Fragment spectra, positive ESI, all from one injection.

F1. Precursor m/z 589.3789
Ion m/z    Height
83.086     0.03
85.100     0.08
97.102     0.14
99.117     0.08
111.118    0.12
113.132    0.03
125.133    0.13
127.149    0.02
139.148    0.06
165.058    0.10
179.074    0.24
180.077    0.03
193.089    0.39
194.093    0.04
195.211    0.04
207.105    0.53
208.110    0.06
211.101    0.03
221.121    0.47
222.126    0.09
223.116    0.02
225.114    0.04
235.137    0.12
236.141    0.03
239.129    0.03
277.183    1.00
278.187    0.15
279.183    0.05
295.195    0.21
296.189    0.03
Composition C28H61O8S2+; not identified further. RT 4.7 min.
Peak formulas, by exact mass: 295.195: C14H31O4S+; 279.183: C14H31OS2+; 277.183: C14H29O3S+; 235.137: C11H23O3S+; 221.121: C10H21O3S+; 207.105: C9H19O3S+; 193.089: C8H17O3S+; 179.074: C7H15O3S+; 165.058: C6H13O3S+; 139.148: C10H19+; 125.133: C9H17+; 111.118: C8H15+; 99.117: C7H15+; 97.102: C7H13+; 85.100: C6H13+

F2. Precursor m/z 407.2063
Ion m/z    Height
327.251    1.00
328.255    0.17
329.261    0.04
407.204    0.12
C17H36NaO7S+; most likely C17H36O7S as [M+Na]+. No structure assigned. Class: Organic sulfuric acids and derivatives. RT 5.4 min.
Peak formulas, by exact mass: 407.204: C17H36NaO7S+ precursor; 327.251: C17H36NaO4+ loss of SO3
Possible structures for C17H36O7S [M+Na]+ (probability): 2-[2-(2-undecoxyethoxy)ethoxy]ethyl hydrogen sulfate, CCCCCCCCCCCOCCOCCOCCOS(=O)(=O)O 45%; something else 55%

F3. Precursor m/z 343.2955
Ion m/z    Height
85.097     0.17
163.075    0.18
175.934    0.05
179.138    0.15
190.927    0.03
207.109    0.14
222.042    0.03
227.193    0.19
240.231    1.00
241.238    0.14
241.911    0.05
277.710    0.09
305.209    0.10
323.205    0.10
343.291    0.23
Composition C19H39N2O3+; not identified further. Class: Carboxylic acids and derivatives. RT 6.0 min.
Peak formulas, by exact mass: 240.231: C15H30NO+; 179.138: C7H19N2O3+; 163.075: C10H11O2+

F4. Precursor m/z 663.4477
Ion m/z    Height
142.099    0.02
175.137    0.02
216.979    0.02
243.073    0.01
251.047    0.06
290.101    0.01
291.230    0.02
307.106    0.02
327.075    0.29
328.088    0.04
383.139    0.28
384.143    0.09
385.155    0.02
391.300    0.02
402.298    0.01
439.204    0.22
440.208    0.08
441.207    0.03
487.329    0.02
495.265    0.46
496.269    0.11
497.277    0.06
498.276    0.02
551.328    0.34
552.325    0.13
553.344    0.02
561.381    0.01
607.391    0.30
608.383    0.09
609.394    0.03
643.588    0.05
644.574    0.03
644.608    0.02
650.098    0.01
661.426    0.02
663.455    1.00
Tentative: Tris(2,4-di-tert-butylphenyl)phosphate (C42H63O4P, [M+H]+), CC(C)(C)c1ccc(OP(=O)(Oc2ccc(C(C)(C)C)cc2C(C)(C)C)Oc2ccc(C(C)(C)C)cc2C(C)(C)C)c(C(C)(C)C)c1, or a close isomer. Class: Organic phosphoric acids and derivatives. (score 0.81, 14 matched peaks). RT 9.2 min.
Peak formulas, by exact mass: 663.455: C42H64O4P+ precursor; 607.391: C38H56O4P+ loss of C4H8; 551.328: C34H48O4P+; 497.277: C30H42O4P+; 495.265: C30H40O4P+; 439.204: C26H32O4P+; 383.139: C22H24O4P+; 327.075: C18H16O4P+

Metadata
Species: Homo sapiens
Acquired on: maXis
Study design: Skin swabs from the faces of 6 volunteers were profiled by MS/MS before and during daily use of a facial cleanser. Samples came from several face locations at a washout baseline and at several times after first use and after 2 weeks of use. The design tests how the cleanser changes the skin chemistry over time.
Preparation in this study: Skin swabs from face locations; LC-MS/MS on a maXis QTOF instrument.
Sample metadata: run type: standard; material: Colgate facial cleanser product, diluted 1 to 10
Dataset: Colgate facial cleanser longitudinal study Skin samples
